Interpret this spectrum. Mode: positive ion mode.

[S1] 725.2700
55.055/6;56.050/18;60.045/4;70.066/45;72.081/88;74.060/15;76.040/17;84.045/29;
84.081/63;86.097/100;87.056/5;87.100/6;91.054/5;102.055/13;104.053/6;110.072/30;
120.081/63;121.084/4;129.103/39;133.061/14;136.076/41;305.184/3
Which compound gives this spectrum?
Level 4: C28H44N4O18 | [M+H]+. Retention 311 s.
Peak formulas, by exact mass: 55.055: C4H7+; 56.050: C3H6N+; 70.066: C4H8N+; 72.081: C4H10N+; 74.060: C3H8NO+; 76.040: C2H6NO2+; 84.045: C4H6NO+; 84.081: C5H10N+; 86.097: C5H12N+; 87.056: C3H7N2O+; 91.054: C7H7+; 102.055: C4H8NO2+; 110.072: C5H8N3+; 120.081: C8H10N+; 129.103: C6H13N2O+; 133.061: C4H9N2O3+; 136.076: C8H10NO+

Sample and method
Sample origin: Mus musculus
MS platform: Q Exactive
Preparation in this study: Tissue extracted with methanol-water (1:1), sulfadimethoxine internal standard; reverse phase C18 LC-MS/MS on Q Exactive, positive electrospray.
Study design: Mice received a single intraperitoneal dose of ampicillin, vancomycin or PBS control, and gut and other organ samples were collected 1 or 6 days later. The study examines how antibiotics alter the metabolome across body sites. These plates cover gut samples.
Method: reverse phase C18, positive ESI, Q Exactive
Extract: methanol-water (1:1)
Project: ABX 3D Mouse Plates 1-16
